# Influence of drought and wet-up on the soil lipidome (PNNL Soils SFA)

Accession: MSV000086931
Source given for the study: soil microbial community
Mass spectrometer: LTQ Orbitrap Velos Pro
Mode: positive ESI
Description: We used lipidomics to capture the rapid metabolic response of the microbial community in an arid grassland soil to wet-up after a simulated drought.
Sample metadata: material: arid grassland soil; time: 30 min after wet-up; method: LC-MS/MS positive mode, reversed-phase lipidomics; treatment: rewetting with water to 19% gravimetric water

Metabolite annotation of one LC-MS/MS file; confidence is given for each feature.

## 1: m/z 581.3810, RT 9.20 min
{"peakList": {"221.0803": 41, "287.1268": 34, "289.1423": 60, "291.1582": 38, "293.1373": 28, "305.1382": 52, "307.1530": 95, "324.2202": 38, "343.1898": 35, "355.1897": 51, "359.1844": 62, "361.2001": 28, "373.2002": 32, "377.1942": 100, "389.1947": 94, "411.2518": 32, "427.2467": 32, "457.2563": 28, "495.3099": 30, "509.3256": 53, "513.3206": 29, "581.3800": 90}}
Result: Best ion formula, uncertain: C36H53O6+.
Assigned peaks: 221.0803 = C12H13O4+ | 287.1268 = C17H19O4+ | 289.1423 = C17H21O4+ | 291.1582 = C17H23O4+ | 293.1373 = C16H21O5+ | 305.1382 = C17H21O5+ | 307.1530 = C17H23O5+ | 343.1898 = C21H27O4+ | 355.1897 = C22H27O4+ | 359.1844 = C21H27O5+ | 361.2001 = C21H29O5+ | 373.2002 = C22H29O5+ | 377.1942 = C21H29O6+ | 389.1947 = C22H29O6+ | 411.2518 = C26H35O4+ | 427.2467 = C26H35O5+ | 457.2563 = C27H37O6+ | 495.3099 = C31H43O5+ (C5H10O lost) | 509.3256 = C32H45O5+ (C4H8O lost) | 513.3206 = C31H45O6+ (C5H8 lost) | 581.3800 = C36H53O6+ (precursor)

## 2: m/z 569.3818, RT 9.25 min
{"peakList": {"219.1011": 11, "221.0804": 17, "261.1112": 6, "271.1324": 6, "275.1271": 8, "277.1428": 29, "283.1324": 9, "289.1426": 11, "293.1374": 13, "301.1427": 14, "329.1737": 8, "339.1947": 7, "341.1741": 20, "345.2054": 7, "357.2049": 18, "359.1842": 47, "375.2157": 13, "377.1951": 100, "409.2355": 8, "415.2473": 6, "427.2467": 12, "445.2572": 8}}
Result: C35H53O6+; most likely C35H52O6 as [M+H]+. No structure assigned.
Assigned peaks: 219.1011 = C13H15O3+ | 221.0804 = C12H13O4+ | 261.1112 = C15H17O4+ | 271.1324 = C17H19O3+ | 275.1271 = C16H19O4+ | 277.1428 = C16H21O4+ | 283.1324 = C18H19O3+ | 289.1426 = C17H21O4+ | 293.1374 = C16H21O5+ | 301.1427 = C18H21O4+ | 329.1737 = C20H25O4+ | 339.1947 = C22H27O3+ | 341.1741 = C21H25O4+ | 345.2054 = C21H29O4+ | 357.2049 = C22H29O4+ | 359.1842 = C21H27O5+ | 375.2157 = C22H31O5+ | 377.1951 = C21H29O6+ | 409.2355 = C26H33O4+ | 415.2473 = C25H35O5+ | 427.2467 = C26H35O5+ | 445.2572 = C26H37O6+

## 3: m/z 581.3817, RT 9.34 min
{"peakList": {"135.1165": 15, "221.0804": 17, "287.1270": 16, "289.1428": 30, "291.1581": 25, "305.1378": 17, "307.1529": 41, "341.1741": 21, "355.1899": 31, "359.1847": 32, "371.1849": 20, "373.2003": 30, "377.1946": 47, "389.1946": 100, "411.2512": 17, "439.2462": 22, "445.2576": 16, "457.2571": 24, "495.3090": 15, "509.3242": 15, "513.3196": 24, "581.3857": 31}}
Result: Best ion formula, uncertain: C36H53O6+.
Assigned peaks: 135.1165 = C10H15+ | 221.0804 = C12H13O4+ | 287.1270 = C17H19O4+ | 289.1428 = C17H21O4+ | 291.1581 = C17H23O4+ | 305.1378 = C17H21O5+ | 307.1529 = C17H23O5+ | 341.1741 = C21H25O4+ | 355.1899 = C22H27O4+ | 359.1847 = C21H27O5+ | 371.1849 = C22H27O5+ | 373.2003 = C22H29O5+ | 377.1946 = C21H29O6+ | 389.1946 = C22H29O6+ | 411.2512 = C26H35O4+ | 439.2462 = C27H35O5+ | 445.2576 = C26H37O6+ | 457.2571 = C27H37O6+ | 495.3090 = C31H43O5+ (C5H10O lost) | 509.3242 = C32H45O5+ (C4H8O lost) | 513.3196 = C31H45O6+ (C5H8 lost) | 581.3857 = C36H53O6+ (precursor)

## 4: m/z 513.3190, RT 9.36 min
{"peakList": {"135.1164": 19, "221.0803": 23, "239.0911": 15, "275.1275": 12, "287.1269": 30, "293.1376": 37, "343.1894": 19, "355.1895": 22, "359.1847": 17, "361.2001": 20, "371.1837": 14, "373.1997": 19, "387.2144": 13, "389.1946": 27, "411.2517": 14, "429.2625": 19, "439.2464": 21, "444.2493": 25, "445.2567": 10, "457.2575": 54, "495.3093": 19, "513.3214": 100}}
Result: The ion is C31H45O6+.
Assigned peaks: 135.1164 = C10H15+ | 221.0803 = C12H13O4+ | 239.0911 = C12H15O5+ | 275.1275 = C16H19O4+ | 287.1269 = C17H19O4+ | 293.1376 = C16H21O5+ | 343.1894 = C21H27O4+ | 355.1895 = C22H27O4+ | 359.1847 = C21H27O5+ | 361.2001 = C21H29O5+ | 371.1837 = C22H27O5+ | 373.1997 = C22H29O5+ | 387.2144 = C23H31O5+ | 389.1946 = C22H29O6+ | 411.2517 = C26H35O4+ | 429.2625 = C26H37O5+ (C5H8O lost) | 439.2464 = C27H35O5+ (C4H10O lost) | 444.2493 = C26H36O6+• | 445.2567 = C26H37O6+ (C5H8 lost) | 457.2575 = C27H37O6+ (C4H8 lost) | 495.3093 = C31H43O5+ (H2O lost) | 513.3214 = C31H45O6+ (precursor)

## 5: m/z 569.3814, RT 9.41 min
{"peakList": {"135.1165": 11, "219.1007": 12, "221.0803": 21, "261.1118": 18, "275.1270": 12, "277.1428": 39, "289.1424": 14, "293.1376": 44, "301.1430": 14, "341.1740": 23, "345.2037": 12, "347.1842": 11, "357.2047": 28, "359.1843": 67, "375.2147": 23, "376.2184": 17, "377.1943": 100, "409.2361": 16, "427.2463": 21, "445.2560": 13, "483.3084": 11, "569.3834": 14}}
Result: C35H53O6+; most likely C35H52O6 as [M+H]+. No structure assigned.
Assigned peaks: 135.1165 = C10H15+ | 219.1007 = C13H15O3+ | 221.0803 = C12H13O4+ | 261.1118 = C15H17O4+ | 275.1270 = C16H19O4+ | 277.1428 = C16H21O4+ | 289.1424 = C17H21O4+ | 293.1376 = C16H21O5+ | 301.1430 = C18H21O4+ | 341.1740 = C21H25O4+ | 345.2037 = C21H29O4+ | 347.1842 = C20H27O5+ | 357.2047 = C22H29O4+ | 359.1843 = C21H27O5+ | 375.2147 = C22H31O5+ | 377.1943 = C21H29O6+ | 409.2361 = C26H33O4+ | 427.2463 = C26H35O5+ | 445.2560 = C26H37O6+ | 483.3084 = C30H43O5+ (C5H10O lost) | 569.3834 = C35H53O6+ (precursor)

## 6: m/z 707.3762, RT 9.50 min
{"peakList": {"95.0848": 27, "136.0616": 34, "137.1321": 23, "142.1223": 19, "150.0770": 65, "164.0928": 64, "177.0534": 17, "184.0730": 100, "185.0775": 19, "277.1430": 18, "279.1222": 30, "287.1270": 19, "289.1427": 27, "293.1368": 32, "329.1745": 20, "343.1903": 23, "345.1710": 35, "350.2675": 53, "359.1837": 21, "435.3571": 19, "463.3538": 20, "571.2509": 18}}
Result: Ion C35H48FN10O5+; neutral C35H47FN10O5, RDBE 17; structure open.
Assigned peaks: 95.0848 = C7H11+ | 137.1321 = C10H17+ | 142.1223 = C8H16NO+ | 150.0770 = C6H8N5+ | 571.2509 = C25H32FN10O5+

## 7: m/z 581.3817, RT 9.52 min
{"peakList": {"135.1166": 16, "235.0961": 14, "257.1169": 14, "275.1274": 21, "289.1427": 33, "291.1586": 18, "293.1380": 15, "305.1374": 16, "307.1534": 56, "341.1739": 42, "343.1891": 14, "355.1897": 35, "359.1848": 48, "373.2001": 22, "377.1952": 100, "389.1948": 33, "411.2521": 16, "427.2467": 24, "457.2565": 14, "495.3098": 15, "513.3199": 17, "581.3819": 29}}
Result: Best ion formula, uncertain: C36H53O6+.
Assigned peaks: 135.1166 = C10H15+ | 235.0961 = C13H15O4+ | 257.1169 = C16H17O3+ | 275.1274 = C16H19O4+ | 289.1427 = C17H21O4+ | 291.1586 = C17H23O4+ | 293.1380 = C16H21O5+ | 305.1374 = C17H21O5+ | 307.1534 = C17H23O5+ | 341.1739 = C21H25O4+ | 343.1891 = C21H27O4+ | 355.1897 = C22H27O4+ | 359.1848 = C21H27O5+ | 373.2001 = C22H29O5+ | 377.1952 = C21H29O6+ | 389.1948 = C22H29O6+ | 411.2521 = C26H35O4+ | 427.2467 = C26H35O5+ | 457.2565 = C27H37O6+ | 495.3098 = C31H43O5+ (C5H10O lost) | 513.3199 = C31H45O6+ (C5H8 lost) | 581.3819 = C36H53O6+ (precursor)

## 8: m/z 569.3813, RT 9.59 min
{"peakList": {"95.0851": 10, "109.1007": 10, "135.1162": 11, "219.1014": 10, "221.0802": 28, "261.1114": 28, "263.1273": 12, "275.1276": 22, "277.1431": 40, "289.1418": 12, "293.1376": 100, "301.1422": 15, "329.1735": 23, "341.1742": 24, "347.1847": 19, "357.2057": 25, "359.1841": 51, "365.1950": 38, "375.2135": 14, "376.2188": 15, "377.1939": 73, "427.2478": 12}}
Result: C35H53O6+; most likely C35H52O6 as [M+H]+. No structure assigned.
Assigned peaks: 95.0851 = C7H11+ | 109.1007 = C8H13+ | 135.1162 = C10H15+ | 219.1014 = C13H15O3+ | 221.0802 = C12H13O4+ | 261.1114 = C15H17O4+ | 263.1273 = C15H19O4+ | 275.1276 = C16H19O4+ | 277.1431 = C16H21O4+ | 289.1418 = C17H21O4+ | 293.1376 = C16H21O5+ | 301.1422 = C18H21O4+ | 329.1735 = C20H25O4+ | 341.1742 = C21H25O4+ | 347.1847 = C20H27O5+ | 357.2057 = C22H29O4+ | 359.1841 = C21H27O5+ | 365.1950 = C20H29O6+ | 377.1939 = C21H29O6+ | 427.2478 = C26H35O5+

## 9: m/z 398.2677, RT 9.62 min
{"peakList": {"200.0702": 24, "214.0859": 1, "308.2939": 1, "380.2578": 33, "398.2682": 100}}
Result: C25H36NO3+; most likely C25H35NO3 as [M+H]+. No structure assigned.
Assigned peaks: 200.0702 = C12H10NO2+ | 380.2578 = C25H34NO2+ (H2O lost) | 398.2682 = C25H36NO3+ (precursor)

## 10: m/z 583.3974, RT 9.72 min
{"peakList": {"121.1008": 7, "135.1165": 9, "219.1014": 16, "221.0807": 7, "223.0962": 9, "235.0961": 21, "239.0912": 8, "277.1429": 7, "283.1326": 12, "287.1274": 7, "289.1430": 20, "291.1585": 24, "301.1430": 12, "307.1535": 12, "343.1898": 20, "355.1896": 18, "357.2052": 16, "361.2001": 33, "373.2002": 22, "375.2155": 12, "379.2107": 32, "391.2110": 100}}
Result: C36H55O6+; most likely C36H54O6 as [M+H]+. No structure assigned.
Assigned peaks: 121.1008 = C9H13+ | 135.1165 = C10H15+ | 219.1014 = C13H15O3+ | 221.0807 = C12H13O4+ | 223.0962 = C12H15O4+ | 235.0961 = C13H15O4+ | 239.0912 = C12H15O5+ | 277.1429 = C16H21O4+ | 283.1326 = C18H19O3+ | 287.1274 = C17H19O4+ | 289.1430 = C17H21O4+ | 291.1585 = C17H23O4+ | 301.1430 = C18H21O4+ | 307.1535 = C17H23O5+ | 343.1898 = C21H27O4+ | 355.1896 = C22H27O4+ | 357.2052 = C22H29O4+ | 361.2001 = C21H29O5+ | 373.2002 = C22H29O5+ | 375.2155 = C22H31O5+ | 379.2107 = C21H31O6+ | 391.2110 = C22H31O6+

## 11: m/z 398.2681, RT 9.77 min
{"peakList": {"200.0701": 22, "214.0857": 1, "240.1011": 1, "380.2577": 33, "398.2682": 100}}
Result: C25H36NO3+; most likely C25H35NO3 as [M+H]+. No structure assigned.
Assigned peaks: 200.0701 = C12H10NO2+ | 380.2577 = C25H34NO2+ (H2O lost) | 398.2682 = C25H36NO3+ (precursor)

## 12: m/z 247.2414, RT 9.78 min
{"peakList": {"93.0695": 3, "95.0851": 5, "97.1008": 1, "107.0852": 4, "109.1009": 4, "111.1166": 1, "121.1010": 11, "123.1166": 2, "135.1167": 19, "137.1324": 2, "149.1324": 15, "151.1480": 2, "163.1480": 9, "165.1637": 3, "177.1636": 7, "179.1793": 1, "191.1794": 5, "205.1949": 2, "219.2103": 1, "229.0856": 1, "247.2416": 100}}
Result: The ion is C18H31+.
Assigned peaks: 93.0695 = C7H9+ | 95.0851 = C7H11+ | 97.1008 = C7H13+ | 107.0852 = C8H11+ | 109.1009 = C8H13+ | 121.1010 = C9H13+ | 123.1166 = C9H15+ | 135.1167 = C10H15+ | 137.1324 = C10H17+ | 149.1324 = C11H17+ (C7H14 lost) | 151.1480 = C11H19+ (C7H12 lost) | 163.1480 = C12H19+ (C6H12 lost) | 165.1637 = C12H21+ (C6H10 lost) | 177.1636 = C13H21+ (C5H10 lost) | 179.1793 = C13H23+ (C5H8 lost) | 191.1794 = C14H23+ (C4H8 lost) | 205.1949 = C15H25+ (C3H6 lost) | 247.2416 = C18H31+ (precursor)

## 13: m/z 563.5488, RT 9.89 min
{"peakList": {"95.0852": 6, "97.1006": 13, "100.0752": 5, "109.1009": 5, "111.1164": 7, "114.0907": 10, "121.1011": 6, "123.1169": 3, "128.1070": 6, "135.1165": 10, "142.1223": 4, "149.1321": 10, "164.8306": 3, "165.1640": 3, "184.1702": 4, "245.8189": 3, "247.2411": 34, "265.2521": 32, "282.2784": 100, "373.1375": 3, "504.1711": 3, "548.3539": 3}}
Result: The ion is C36H71N2O2+. Class: Fatty Acyls.
Assigned peaks: 95.0852 = C7H11+ | 97.1006 = C7H13+ | 100.0752 = C5H10NO+ | 109.1009 = C8H13+ | 111.1164 = C8H15+ | 114.0907 = C6H12NO+ | 121.1011 = C9H13+ | 128.1070 = C7H14NO+ | 135.1165 = C10H15+ | 142.1223 = C8H16NO+ | 149.1321 = C11H17+ | 247.2411 = C18H31+ | 265.2521 = C18H33O+ | 282.2784 = C18H36NO+

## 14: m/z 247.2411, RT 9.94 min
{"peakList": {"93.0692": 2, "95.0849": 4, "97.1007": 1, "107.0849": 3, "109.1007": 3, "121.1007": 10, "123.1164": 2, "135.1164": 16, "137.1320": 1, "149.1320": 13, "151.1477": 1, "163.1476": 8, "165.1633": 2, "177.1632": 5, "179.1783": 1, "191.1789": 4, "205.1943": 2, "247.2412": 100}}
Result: The ion is C18H31+.
Assigned peaks: 93.0692 = C7H9+ | 95.0849 = C7H11+ | 97.1007 = C7H13+ | 107.0849 = C8H11+ | 109.1007 = C8H13+ | 121.1007 = C9H13+ | 123.1164 = C9H15+ | 135.1164 = C10H15+ | 137.1320 = C10H17+ | 149.1320 = C11H17+ (C7H14 lost) | 151.1477 = C11H19+ (C7H12 lost) | 163.1476 = C12H19+ (C6H12 lost) | 165.1633 = C12H21+ (C6H10 lost) | 177.1632 = C13H21+ (C5H10 lost) | 179.1783 = C13H23+ (C5H8 lost) | 191.1789 = C14H23+ (C4H8 lost) | 205.1943 = C15H25+ (C3H6 lost) | 247.2412 = C18H31+ (precursor)

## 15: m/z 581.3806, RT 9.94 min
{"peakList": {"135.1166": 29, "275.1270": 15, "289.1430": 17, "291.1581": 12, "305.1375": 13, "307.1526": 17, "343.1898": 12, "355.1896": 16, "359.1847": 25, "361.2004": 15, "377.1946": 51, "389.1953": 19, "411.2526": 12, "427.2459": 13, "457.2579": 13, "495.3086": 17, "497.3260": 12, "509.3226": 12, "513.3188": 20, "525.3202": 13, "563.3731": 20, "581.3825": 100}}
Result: Best ion formula, uncertain: C36H53O6+.
Assigned peaks: 135.1166 = C10H15+ | 275.1270 = C16H19O4+ | 289.1430 = C17H21O4+ | 291.1581 = C17H23O4+ | 305.1375 = C17H21O5+ | 307.1526 = C17H23O5+ | 343.1898 = C21H27O4+ | 355.1896 = C22H27O4+ | 359.1847 = C21H27O5+ | 361.2004 = C21H29O5+ | 377.1946 = C21H29O6+ | 389.1953 = C22H29O6+ | 411.2526 = C26H35O4+ | 427.2459 = C26H35O5+ | 457.2579 = C27H37O6+ | 495.3086 = C31H43O5+ (C5H10O lost) | 497.3260 = C31H45O5+ (C5H8O lost) | 509.3226 = C32H45O5+ (C4H8O lost) | 513.3188 = C31H45O6+ (C5H8 lost) | 525.3202 = C32H45O6+ (C4H8 lost) | 563.3731 = C36H51O5+ (H2O lost) | 581.3825 = C36H53O6+ (precursor)

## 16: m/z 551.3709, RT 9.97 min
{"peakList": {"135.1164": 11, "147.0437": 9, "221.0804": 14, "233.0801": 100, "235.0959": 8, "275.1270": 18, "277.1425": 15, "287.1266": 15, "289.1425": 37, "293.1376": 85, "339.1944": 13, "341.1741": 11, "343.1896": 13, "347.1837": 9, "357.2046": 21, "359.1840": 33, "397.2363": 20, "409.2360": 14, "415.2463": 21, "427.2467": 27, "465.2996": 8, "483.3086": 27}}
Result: Best ion formula, uncertain: C35H51O5+. Class: Prenol lipids.
Assigned peaks: 135.1164 = C10H15+ | 147.0437 = C9H7O2+ | 221.0804 = C12H13O4+ | 233.0801 = C13H13O4+ | 235.0959 = C13H15O4+ | 275.1270 = C16H19O4+ | 277.1425 = C16H21O4+ | 287.1266 = C17H19O4+ | 289.1425 = C17H21O4+ | 293.1376 = C16H21O5+ | 339.1944 = C22H27O3+ | 341.1741 = C21H25O4+ | 343.1896 = C21H27O4+ | 347.1837 = C20H27O5+ | 357.2046 = C22H29O4+ | 359.1840 = C21H27O5+ | 397.2363 = C25H33O4+ | 409.2360 = C26H33O4+ | 415.2463 = C25H35O5+ | 427.2467 = C26H35O5+ | 465.2996 = C30H41O4+ (C5H10O lost) | 483.3086 = C30H43O5+ (C5H8 lost)

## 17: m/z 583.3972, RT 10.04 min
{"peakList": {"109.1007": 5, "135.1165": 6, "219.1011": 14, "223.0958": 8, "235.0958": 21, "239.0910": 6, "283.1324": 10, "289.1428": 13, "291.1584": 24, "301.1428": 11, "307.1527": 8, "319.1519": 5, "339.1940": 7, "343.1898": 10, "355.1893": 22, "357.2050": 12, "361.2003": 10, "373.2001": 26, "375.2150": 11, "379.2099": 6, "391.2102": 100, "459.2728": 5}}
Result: C36H55O6+; most likely C36H54O6 as [M+H]+. No structure assigned.
Assigned peaks: 109.1007 = C8H13+ | 135.1165 = C10H15+ | 219.1011 = C13H15O3+ | 223.0958 = C12H15O4+ | 235.0958 = C13H15O4+ | 239.0910 = C12H15O5+ | 283.1324 = C18H19O3+ | 289.1428 = C17H21O4+ | 291.1584 = C17H23O4+ | 301.1428 = C18H21O4+ | 307.1527 = C17H23O5+ | 319.1519 = C18H23O5+ | 339.1940 = C22H27O3+ | 343.1898 = C21H27O4+ | 355.1893 = C22H27O4+ | 357.2050 = C22H29O4+ | 361.2003 = C21H29O5+ | 373.2001 = C22H29O5+ | 375.2150 = C22H31O5+ | 379.2099 = C21H31O6+ | 391.2102 = C22H31O6+ | 459.2728 = C27H39O6+

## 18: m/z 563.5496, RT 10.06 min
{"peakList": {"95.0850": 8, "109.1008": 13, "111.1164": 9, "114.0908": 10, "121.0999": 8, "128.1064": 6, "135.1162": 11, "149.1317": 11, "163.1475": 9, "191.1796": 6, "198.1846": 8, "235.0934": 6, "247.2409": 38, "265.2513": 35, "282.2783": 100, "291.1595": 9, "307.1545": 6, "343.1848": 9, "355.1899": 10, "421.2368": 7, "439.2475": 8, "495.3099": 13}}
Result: The ion is C36H71N2O2+. Class: Fatty Acyls.
Assigned peaks: 95.0850 = C7H11+ | 109.1008 = C8H13+ | 111.1164 = C8H15+ | 114.0908 = C6H12NO+ | 121.0999 = C9H13+ | 128.1064 = C7H14NO+ | 135.1162 = C10H15+ | 149.1317 = C11H17+ | 163.1475 = C12H19+ | 191.1796 = C14H23+ | 198.1846 = C12H24NO+ | 247.2409 = C18H31+ | 265.2513 = C18H33O+ | 282.2783 = C18H36NO+

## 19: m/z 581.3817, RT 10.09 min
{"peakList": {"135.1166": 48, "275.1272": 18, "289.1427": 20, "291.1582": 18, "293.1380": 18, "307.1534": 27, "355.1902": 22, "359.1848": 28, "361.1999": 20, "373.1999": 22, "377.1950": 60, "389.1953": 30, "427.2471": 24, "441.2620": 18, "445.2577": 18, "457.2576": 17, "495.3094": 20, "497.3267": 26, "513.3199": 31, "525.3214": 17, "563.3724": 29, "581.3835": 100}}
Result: Best ion formula, uncertain: C36H53O6+.
Assigned peaks: 135.1166 = C10H15+ | 275.1272 = C16H19O4+ | 289.1427 = C17H21O4+ | 291.1582 = C17H23O4+ | 293.1380 = C16H21O5+ | 307.1534 = C17H23O5+ | 355.1902 = C22H27O4+ | 359.1848 = C21H27O5+ | 361.1999 = C21H29O5+ | 373.1999 = C22H29O5+ | 377.1950 = C21H29O6+ | 389.1953 = C22H29O6+ | 427.2471 = C26H35O5+ | 441.2620 = C27H37O5+ | 445.2577 = C26H37O6+ | 457.2576 = C27H37O6+ | 495.3094 = C31H43O5+ (C5H10O lost) | 513.3199 = C31H45O6+ (C5H8 lost) | 563.3724 = C36H51O5+ (H2O lost) | 581.3835 = C36H53O6+ (precursor)

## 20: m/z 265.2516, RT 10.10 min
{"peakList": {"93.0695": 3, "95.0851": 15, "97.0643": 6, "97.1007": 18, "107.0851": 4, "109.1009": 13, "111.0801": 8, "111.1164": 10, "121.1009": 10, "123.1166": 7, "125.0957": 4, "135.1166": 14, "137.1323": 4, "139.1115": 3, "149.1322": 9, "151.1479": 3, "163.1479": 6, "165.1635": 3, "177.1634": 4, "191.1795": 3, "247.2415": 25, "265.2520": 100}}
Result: The ion is C18H33O+. Class: Fatty Acyls.
Assigned peaks: 93.0695 = C7H9+ | 95.0851 = C7H11+ | 97.0643 = C6H9O+ | 97.1007 = C7H13+ | 107.0851 = C8H11+ | 109.1009 = C8H13+ | 111.0801 = C7H11O+ | 111.1164 = C8H15+ | 121.1009 = C9H13+ | 123.1166 = C9H15+ | 125.0957 = C8H13O+ | 135.1166 = C10H15+ | 137.1323 = C10H17+ | 139.1115 = C9H15O+ | 149.1322 = C11H17+ | 151.1479 = C11H19+ | 163.1479 = C12H19+ | 165.1635 = C12H21+ | 177.1634 = C13H21+ (C5H12O lost) | 191.1795 = C14H23+ (C4H10O lost) | 247.2415 = C18H31+ (H2O lost) | 265.2520 = C18H33O+ (precursor)
